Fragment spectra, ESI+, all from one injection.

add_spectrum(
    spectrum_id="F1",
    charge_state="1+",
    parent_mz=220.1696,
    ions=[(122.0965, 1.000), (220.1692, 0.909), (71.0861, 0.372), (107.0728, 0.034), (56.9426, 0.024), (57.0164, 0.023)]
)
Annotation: Likely formula C14H21NO ([M+H]+, ion C14H22NO+). Likely class: Benzene and substituted derivatives. Observed at 9.3 min.
Ranked candidates for C14H21NO [M+H]+: N-(3,5-dimethylphenyl)-2-ethylbutanamide, CCC(CC)C(=O)Nc1cc(C)cc(C)c1, p=0.13; N-(2,6-dimethylphenyl)-2,3-dimethylbutanamide, Cc1cccc(C)c1NC(=O)C(C)C(C)C, p=0.06; N-(2,4-dimethylphenyl)-2-ethylbutanamide, CCC(CC)C(=O)Nc1ccc(C)cc1C, p=0.05; none of these, p=0.76
Assigned peaks: 71.0861 C5H11+; 122.0965 C8H12N+ (C6H10O lost); 220.1692 C14H22NO+ (precursor)

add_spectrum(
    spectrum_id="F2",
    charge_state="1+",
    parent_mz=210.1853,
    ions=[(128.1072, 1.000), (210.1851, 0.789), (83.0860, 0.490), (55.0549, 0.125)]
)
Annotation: The ion is C13H24NO+. Observed at 9.3 min.
Ranked candidates for C13H23NO [M+H]+: N,N-dicyclohexylformamide, O=CN(C1CCCCC1)C1CCCCC1, p=0.22; N-cyclohexylcyclohexanecarboxamide, O=C(NC1CCCCC1)C1CCCCC1, p=0.05; none of these, p=0.73
Assigned peaks: 55.0549 C4H7+; 83.0860 C6H11+; 128.1072 C7H14NO+ (C6H10 lost); 210.1851 C13H24NO+ (precursor)

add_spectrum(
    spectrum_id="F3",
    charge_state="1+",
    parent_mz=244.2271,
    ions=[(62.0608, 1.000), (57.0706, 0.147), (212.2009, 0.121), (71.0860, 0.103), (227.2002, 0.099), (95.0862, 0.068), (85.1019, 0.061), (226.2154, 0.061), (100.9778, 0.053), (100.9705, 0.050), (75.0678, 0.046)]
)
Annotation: N-lauroylethanolamine, CCCCCCCCCCCC(=O)NCCO or a close isomer (C14H29NO2, [M+H]+). Observed at 9.4 min.
Ranked candidates for C14H29NO2 [M+H]+: N-lauroylethanolamine, CCCCCCCCCCCC(=O)NCCO, p=0.91; none of these, p=0.09
Assigned peaks: 57.0706 C4H9+; 62.0608 C2H8NO+; 71.0860 C5H11+; 85.1019 C6H13+; 95.0862 C7H11+; 212.2009 C13H26NO+ (CH4O lost); 227.2002 C14H27O2+ (NH3 lost)

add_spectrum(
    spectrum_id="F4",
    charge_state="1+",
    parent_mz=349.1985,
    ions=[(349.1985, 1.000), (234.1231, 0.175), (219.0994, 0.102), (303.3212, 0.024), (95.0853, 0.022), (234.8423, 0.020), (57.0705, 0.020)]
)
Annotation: The ion is C18H30NaO5+. This ion alone may not settle the call. Observed at 9.5 min.
Assigned peaks: 57.0705 C4H9+; 95.0853 C7H11+; 219.0994 C11H16NaO3+; 349.1985 C18H30NaO5+ (precursor)

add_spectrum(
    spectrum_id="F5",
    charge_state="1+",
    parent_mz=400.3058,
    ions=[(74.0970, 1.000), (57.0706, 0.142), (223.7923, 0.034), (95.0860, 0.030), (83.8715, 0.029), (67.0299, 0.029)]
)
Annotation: The ion is C22H42NO5+. Observed at 9.5 min.
Assigned peaks: 57.0706 C4H9+; 74.0970 C4H12N+

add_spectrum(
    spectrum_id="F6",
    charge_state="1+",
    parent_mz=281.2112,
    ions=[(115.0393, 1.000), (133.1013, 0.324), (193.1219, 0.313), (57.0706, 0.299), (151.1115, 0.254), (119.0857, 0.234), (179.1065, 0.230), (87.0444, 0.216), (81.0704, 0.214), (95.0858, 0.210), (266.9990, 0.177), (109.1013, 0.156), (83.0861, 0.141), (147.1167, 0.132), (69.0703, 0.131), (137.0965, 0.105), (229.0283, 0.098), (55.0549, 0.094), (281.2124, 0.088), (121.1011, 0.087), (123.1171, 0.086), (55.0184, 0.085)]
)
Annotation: The ion is C17H29O3+. Observed at 9.5 min.
Assigned peaks: 55.0184 C3H3O+; 55.0549 C4H7+; 57.0706 C4H9+; 69.0703 C5H9+; 81.0704 C6H9+; 83.0861 C6H11+; 87.0444 C4H7O2+; 95.0858 C7H11+; 109.1013 C8H13+; 115.0393 C5H7O3+; 119.0857 C9H11+; 121.1011 C9H13+; 123.1171 C9H15+; 133.1013 C10H13+; 137.0965 C9H13O+; 147.1167 C11H15+; 151.1115 C10H15O+; 179.1065 C11H15O2+; 193.1219 C12H17O2+ (C5H12O lost); 281.2124 C17H29O3+ (precursor)

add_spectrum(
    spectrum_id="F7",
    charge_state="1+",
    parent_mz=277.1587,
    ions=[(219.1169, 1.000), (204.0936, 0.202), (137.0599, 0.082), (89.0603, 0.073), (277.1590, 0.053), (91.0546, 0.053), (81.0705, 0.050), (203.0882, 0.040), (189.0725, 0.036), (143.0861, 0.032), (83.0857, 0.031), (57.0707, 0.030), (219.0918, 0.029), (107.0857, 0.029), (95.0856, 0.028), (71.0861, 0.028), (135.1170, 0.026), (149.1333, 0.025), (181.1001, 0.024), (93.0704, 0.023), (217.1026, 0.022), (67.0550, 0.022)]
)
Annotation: Ion formula probably C20H21O+. Observed at 9.6 min.
Assigned peaks: 81.0705 C6H9+; 91.0546 C7H7+; 204.0936 C16H12+•; 219.1169 C17H15+ (C3H6O lost); 277.1590 C20H21O+ (precursor)

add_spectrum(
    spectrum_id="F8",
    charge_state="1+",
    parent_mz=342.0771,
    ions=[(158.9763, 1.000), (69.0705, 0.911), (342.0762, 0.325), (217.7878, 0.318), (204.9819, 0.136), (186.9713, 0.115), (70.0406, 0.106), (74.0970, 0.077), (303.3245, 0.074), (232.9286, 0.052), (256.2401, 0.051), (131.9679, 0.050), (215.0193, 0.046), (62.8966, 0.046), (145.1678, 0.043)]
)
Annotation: Level 2: Propiconazole | C15H17Cl2N3O2 | [M+H]+ | CCCC1COC(Cn2cncn2)(c2ccc(Cl)cc2Cl)O1. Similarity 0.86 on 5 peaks. Observed at 9.6 min.
Assigned peaks: 69.0705 C5H9+; 158.9763 C7H5Cl2+; 186.9713 C8H5Cl2O+; 204.9819 C8H7Cl2O2+; 342.0762 C15H18Cl2N3O2+ (precursor)

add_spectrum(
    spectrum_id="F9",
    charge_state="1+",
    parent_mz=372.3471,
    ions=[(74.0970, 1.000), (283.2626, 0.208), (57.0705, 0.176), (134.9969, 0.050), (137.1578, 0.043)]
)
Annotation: The ion is C22H46NO3+. Likely class: Fatty Acyls. Observed at 9.6 min.
Assigned peaks: 57.0705 C4H9+; 74.0970 C4H12N+; 283.2626 C18H35O2+ (C4H11NO lost)

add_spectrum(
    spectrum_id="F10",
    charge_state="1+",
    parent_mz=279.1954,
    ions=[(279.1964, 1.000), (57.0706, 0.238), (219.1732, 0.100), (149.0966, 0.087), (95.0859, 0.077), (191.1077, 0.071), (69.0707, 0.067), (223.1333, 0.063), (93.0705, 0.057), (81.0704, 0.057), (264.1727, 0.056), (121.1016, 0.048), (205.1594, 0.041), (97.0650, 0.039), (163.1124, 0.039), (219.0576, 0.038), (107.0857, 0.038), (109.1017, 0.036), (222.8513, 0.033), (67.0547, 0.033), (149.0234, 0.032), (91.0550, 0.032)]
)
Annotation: The ion is C17H27O3+. Observed at 9.7 min.
Assigned peaks: 57.0706 C4H9+; 67.0547 C5H7+; 69.0707 C5H9+; 81.0704 C6H9+; 91.0550 C7H7+; 93.0705 C7H9+; 95.0859 C7H11+; 97.0650 C6H9O+; 107.0857 C8H11+; 109.1017 C8H13+; 121.1016 C9H13+; 149.0966 C10H13O+; 163.1124 C11H15O+; 191.1077 C12H15O2+ (C5H12O lost); 205.1594 C14H21O+ (C3H6O2 lost); 223.1333 C13H19O3+ (C4H8 lost); 264.1727 C16H24O3+•; 279.1964 C17H27O3+ (precursor)

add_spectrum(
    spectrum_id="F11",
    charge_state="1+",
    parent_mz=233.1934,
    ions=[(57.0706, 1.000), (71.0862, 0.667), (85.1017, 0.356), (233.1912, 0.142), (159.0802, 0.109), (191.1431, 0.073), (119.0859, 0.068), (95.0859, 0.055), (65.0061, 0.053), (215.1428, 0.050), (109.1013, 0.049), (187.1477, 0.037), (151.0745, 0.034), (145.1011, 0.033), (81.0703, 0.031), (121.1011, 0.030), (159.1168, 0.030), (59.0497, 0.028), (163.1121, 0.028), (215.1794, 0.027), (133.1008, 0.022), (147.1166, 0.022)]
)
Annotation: Likely formula C13H28OS ([M+H]+, ion C13H29OS+). Observed at 9.7 min.
Ranked candidates for C13H28OS [M+H]+: 1-methylsulfinyldodecane, CCCCCCCCCCCCS(C)=O, p=0.47; none of these, p=0.53
Assigned peaks: 57.0706 C4H9+; 65.0061 CH5OS+; 71.0862 C5H11+; 85.1017 C6H13+; 95.0859 C7H11+; 109.1013 C8H13+; 233.1912 C13H29OS+ (precursor)

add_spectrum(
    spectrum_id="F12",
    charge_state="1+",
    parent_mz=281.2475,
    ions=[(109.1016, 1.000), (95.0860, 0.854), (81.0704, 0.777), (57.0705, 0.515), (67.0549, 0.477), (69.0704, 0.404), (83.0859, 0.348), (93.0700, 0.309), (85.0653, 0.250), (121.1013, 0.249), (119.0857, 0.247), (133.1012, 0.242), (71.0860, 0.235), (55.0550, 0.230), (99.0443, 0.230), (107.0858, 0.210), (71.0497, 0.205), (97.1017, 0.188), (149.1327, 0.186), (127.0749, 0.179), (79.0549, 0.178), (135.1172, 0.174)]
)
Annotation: The ion is C18H33O2+. Observed at 9.7 min.
Assigned peaks: 55.0550 C4H7+; 57.0705 C4H9+; 67.0549 C5H7+; 69.0704 C5H9+; 71.0497 C4H7O+; 71.0860 C5H11+; 79.0549 C6H7+; 81.0704 C6H9+; 83.0859 C6H11+; 85.0653 C5H9O+; 93.0700 C7H9+; 95.0860 C7H11+; 97.1017 C7H13+; 99.0443 C5H7O2+; 107.0858 C8H11+; 109.1016 C8H13+; 119.0857 C9H11+; 121.1013 C9H13+; 127.0749 C7H11O2+; 133.1012 C10H13+; 135.1172 C10H15+; 149.1327 C11H17+

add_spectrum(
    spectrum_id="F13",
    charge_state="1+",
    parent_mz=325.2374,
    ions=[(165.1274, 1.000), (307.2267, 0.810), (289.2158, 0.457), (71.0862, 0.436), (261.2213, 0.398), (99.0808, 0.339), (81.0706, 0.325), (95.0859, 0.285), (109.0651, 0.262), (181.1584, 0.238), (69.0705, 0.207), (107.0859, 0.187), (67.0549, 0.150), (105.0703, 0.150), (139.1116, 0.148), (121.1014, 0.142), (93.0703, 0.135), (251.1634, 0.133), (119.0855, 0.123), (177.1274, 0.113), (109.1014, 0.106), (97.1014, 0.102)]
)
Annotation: Likely formula C19H32O4 ([M+H]+, ion C19H33O4+). Observed at 9.8 min.
Assigned peaks: 67.0549 C5H7+; 69.0705 C5H9+; 71.0862 C5H11+; 81.0706 C6H9+; 93.0703 C7H9+; 95.0859 C7H11+; 97.1014 C7H13+; 99.0808 C6H11O+; 105.0703 C8H9+; 107.0859 C8H11+; 109.0651 C7H9O+; 109.1014 C8H13+; 119.0855 C9H11+; 121.1014 C9H13+; 139.1116 C9H15O+; 165.1274 C11H17O+; 177.1274 C12H17O+; 181.1584 C12H21O+; 261.2213 C18H29O+ (CH2O2 + H2O lost); 289.2158 C19H29O2+ (2 H2O lost); 307.2267 C19H31O3+ (H2O lost)

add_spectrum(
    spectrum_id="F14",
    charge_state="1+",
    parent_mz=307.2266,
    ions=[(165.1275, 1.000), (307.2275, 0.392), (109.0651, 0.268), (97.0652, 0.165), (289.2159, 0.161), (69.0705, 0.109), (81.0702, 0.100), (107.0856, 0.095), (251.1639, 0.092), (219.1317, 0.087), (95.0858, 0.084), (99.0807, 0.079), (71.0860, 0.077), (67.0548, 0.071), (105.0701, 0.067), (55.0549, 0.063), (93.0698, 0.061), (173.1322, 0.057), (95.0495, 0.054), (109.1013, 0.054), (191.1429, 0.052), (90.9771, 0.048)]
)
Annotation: The ion is C19H31O3+. Observed at 9.8 min.
Assigned peaks: 55.0549 C4H7+; 67.0548 C5H7+; 69.0705 C5H9+; 71.0860 C5H11+; 81.0702 C6H9+; 93.0698 C7H9+; 95.0495 C6H7O+; 95.0858 C7H11+; 97.0652 C6H9O+; 99.0807 C6H11O+; 105.0701 C8H9+; 107.0856 C8H11+; 109.0651 C7H9O+; 109.1013 C8H13+; 165.1275 C11H17O+; 173.1322 C13H17+; 191.1429 C13H19O+; 251.1639 C15H23O3+ (C4H8 lost); 289.2159 C19H29O2+ (H2O lost); 307.2275 C19H31O3+ (precursor)

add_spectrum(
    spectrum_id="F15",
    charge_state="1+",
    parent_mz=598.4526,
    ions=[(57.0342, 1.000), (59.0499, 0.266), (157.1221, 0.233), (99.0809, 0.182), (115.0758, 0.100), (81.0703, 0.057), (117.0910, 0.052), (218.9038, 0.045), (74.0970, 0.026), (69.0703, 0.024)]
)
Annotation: Likely formula C30H60O10 ([M+NH4]+, ion C30H64NO10+). Observed at 9.8 min.
Ranked candidates for C30H60O10 [M+NH4]+: C=CCOCC(C)OCC(C)OCC(C)OCC(C)OCC(C)OCC(C)OCC(C)OCC(C)OCC(C)O (in silico), p=0.18; C=CCOC(C)COC(C)COC(C)COC(C)COC(C)COC(C)COC(C)COC(C)COC(C)CO (in silico), p=0.05; none of these, p=0.77
Assigned peaks: 57.0342 C3H5O+; 59.0499 C3H7O+; 81.0703 C6H9+; 99.0809 C6H11O+; 115.0758 C6H11O2+; 117.0910 C6H13O2+; 157.1221 C9H17O2+

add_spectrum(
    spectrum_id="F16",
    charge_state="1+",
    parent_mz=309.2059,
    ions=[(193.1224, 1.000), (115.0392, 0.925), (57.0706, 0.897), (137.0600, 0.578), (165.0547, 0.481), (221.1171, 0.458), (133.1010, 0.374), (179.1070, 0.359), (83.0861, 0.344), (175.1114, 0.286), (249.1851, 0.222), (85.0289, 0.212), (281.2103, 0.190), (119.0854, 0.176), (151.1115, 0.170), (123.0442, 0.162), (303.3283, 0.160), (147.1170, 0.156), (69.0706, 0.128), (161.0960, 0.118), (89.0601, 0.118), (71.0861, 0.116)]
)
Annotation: The ion is C18H29O4+. Observed at 9.9 min.
Assigned peaks: 57.0706 C4H9+; 69.0706 C5H9+; 71.0861 C5H11+; 83.0861 C6H11+; 85.0289 C4H5O2+; 115.0392 C5H7O3+; 119.0854 C9H11+; 123.0442 C7H7O2+; 133.1010 C10H13+; 137.0600 C8H9O2+; 147.1170 C11H15+; 151.1115 C10H15O+; 161.0960 C11H13O+; 165.0547 C9H9O3+; 175.1114 C12H15O+; 179.1070 C11H15O2+; 193.1224 C12H17O2+; 221.1171 C13H17O3+ (C5H12O lost); 249.1851 C16H25O2+ (C2H4O2 lost)

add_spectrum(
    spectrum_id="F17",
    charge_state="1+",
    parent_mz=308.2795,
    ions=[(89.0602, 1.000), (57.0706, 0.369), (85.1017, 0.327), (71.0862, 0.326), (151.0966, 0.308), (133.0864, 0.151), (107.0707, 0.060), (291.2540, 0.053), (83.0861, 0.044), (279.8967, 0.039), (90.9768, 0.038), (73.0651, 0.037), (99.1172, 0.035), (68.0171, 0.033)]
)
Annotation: Likely formula C16H34O4 ([M+NH4]+, ion C16H38NO4+). Likely class: Organooxygen compounds. Observed at 9.9 min.
Ranked candidates for C16H34O4 [M+NH4]+: 2-[2-(2-decoxyethoxy)ethoxy]ethanol, CCCCCCCCCCOCCOCCOCCO, p=0.49; 2-[2-[2-(8-methylnonoxy)ethoxy]ethoxy]ethanol, CC(C)CCCCCCCOCCOCCOCCO, p=0.14; 2-[2-[2-(3-methylnonoxy)ethoxy]ethoxy]ethanol, CCCCCCC(C)CCOCCOCCOCCO, p=0.06; 2-[2-[2-(7-methylnonoxy)ethoxy]ethoxy]ethanol, CCC(C)CCCCCCOCCOCCOCCO, p=0.04; none of these, p=0.27
Assigned peaks: 57.0706 C4H9+; 71.0862 C5H11+; 83.0861 C6H11+; 85.1017 C6H13+; 107.0707 C4H11O3+; 151.0966 C6H15O4+; 291.2540 C16H35O4+ (NH3 lost)

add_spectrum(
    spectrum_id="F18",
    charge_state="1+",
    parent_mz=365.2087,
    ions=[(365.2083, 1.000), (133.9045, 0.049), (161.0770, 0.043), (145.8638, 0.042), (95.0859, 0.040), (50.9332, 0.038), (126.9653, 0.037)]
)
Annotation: Unassigned. Observed at 10.0 min.

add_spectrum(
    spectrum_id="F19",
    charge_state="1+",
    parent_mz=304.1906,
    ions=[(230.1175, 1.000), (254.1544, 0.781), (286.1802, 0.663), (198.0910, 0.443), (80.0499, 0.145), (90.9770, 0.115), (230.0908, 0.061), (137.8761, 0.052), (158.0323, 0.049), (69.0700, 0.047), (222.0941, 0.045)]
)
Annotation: The ion is C18H26NO3+. Observed at 10.0 min.
Assigned peaks: 69.0700 C5H9+; 80.0499 C5H6N+; 230.1175 C14H16NO2+ (C4H10O lost); 254.1544 C17H20NO+ (CH6O2 lost); 286.1802 C18H24NO2+ (H2O lost)

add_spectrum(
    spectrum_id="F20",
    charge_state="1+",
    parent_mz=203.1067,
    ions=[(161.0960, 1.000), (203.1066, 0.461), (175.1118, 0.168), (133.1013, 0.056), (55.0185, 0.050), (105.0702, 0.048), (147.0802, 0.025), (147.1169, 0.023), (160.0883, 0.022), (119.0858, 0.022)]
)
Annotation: The ion is C13H15O2+. Observed at 10.0 min.
Assigned peaks: 55.0185 C3H3O+; 105.0702 C8H9+ (C5H6O2 lost); 133.1013 C10H13+ (C3H2O2 lost); 161.0960 C11H13O+ (C2H2O lost); 175.1118 C12H15O+ (CO lost); 203.1066 C13H15O2+ (precursor)

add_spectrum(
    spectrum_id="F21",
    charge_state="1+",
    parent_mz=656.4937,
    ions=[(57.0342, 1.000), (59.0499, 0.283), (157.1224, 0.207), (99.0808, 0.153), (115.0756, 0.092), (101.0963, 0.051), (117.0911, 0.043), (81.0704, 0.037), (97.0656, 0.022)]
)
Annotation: Likely formula C33H66O11 ([M+NH4]+, ion C33H70NO11+). Observed at 10.1 min.
Ranked candidates for C33H66O11 [M+NH4]+: C=CCOCC(C)OCC(C)OCC(C)OCC(C)OCC(C)OCC(C)OCC(C)OCC(C)OCC(C)OCC(C)O (in silico), p=0.10; C=CCOC(C)COC(C)COC(C)COC(C)COC(C)COC(C)COC(C)COC(C)COC(C)COC(C)CO (in silico), p=0.08; CCC(C)(C)C(=O)OCC(C)OCC(C)OCC(C)OCC(C)OCC(C)OCC(C)OCC(C)OCC(C)OCC(C)O, p=0.03; C=CCOCCCOCCCOCCCOCCCOCCCOCCCOCCCOCCCOCCCOCC(C)O, p=0.03; none of these, p=0.76
Assigned peaks: 57.0342 C3H5O+; 59.0499 C3H7O+; 99.0808 C6H11O+; 101.0963 C6H13O+; 115.0756 C6H11O2+; 117.0911 C6H13O2+; 157.1224 C9H17O2+

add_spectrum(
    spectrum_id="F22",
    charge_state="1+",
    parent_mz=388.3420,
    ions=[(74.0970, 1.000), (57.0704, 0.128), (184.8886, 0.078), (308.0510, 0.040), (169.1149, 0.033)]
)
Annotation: The ion is C22H46NO4+. Observed at 10.1 min.
Assigned peaks: 57.0704 C4H9+; 74.0970 C4H12N+

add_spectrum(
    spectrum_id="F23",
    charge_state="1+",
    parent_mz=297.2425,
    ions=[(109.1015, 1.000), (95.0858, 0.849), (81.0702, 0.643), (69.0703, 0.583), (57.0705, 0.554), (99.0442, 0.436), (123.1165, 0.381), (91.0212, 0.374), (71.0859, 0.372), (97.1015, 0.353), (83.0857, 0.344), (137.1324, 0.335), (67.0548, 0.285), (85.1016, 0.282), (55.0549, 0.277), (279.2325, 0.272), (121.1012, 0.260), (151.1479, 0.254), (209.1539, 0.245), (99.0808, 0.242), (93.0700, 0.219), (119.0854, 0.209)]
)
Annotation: The ion is C18H33O3+. Observed at 10.1 min.
Assigned peaks: 55.0549 C4H7+; 57.0705 C4H9+; 67.0548 C5H7+; 69.0703 C5H9+; 71.0859 C5H11+; 81.0702 C6H9+; 83.0857 C6H11+; 85.1016 C6H13+; 93.0700 C7H9+; 95.0858 C7H11+; 97.1015 C7H13+; 99.0442 C5H7O2+; 99.0808 C6H11O+; 109.1015 C8H13+; 119.0854 C9H11+; 121.1012 C9H13+; 123.1165 C9H15+; 137.1324 C10H17+; 151.1479 C11H19+; 209.1539 C13H21O2+ (C5H12O lost); 279.2325 C18H31O2+ (H2O lost)

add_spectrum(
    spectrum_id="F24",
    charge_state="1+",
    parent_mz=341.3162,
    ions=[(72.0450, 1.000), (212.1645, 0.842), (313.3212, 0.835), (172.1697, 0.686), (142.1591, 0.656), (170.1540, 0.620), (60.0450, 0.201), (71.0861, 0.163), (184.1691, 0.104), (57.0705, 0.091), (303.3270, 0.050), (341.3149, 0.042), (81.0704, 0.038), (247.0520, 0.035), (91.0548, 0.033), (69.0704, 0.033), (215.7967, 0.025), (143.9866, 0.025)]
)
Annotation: Likely formula C20H40N2O2 ([M+H]+, ion C20H41N2O2+). Observed at 10.1 min.
Assigned peaks: 57.0705 C4H9+; 60.0450 C2H6NO+; 71.0861 C5H11+; 72.0450 C3H6NO+; 142.1591 C9H20N+; 170.1540 C10H20NO+; 172.1697 C10H22NO+; 184.1691 C11H22NO+; 212.1645 C12H22NO2+; 313.3212 C19H41N2O+ (CO lost); 341.3149 C20H41N2O2+ (precursor)

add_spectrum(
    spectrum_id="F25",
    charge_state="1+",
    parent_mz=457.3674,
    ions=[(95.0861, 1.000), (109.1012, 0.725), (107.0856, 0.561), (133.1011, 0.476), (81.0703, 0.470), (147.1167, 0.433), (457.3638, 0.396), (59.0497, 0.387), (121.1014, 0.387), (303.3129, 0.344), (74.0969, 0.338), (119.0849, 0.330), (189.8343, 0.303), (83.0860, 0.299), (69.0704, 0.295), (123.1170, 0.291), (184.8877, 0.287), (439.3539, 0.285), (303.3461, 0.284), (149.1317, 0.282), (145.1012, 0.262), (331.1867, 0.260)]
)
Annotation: The ion is C30H49O3+. Likely class: Prenol lipids. Observed at 10.2 min.
Assigned peaks: 59.0497 C3H7O+; 69.0704 C5H9+; 81.0703 C6H9+; 83.0860 C6H11+; 95.0861 C7H11+; 107.0856 C8H11+; 109.1012 C8H13+; 119.0849 C9H11+; 121.1014 C9H13+; 123.1170 C9H15+; 133.1011 C10H13+; 145.1012 C11H13+; 147.1167 C11H15+; 149.1317 C11H17+; 457.3638 C30H49O3+ (precursor)

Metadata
Source given for the study: environmental samples
Instrument: Q Exactive HF
Preparation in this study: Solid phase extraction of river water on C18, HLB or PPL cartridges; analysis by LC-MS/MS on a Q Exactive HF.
Run details: extract: C18 solid phase extraction; material: river water dissolved organic matter
Title: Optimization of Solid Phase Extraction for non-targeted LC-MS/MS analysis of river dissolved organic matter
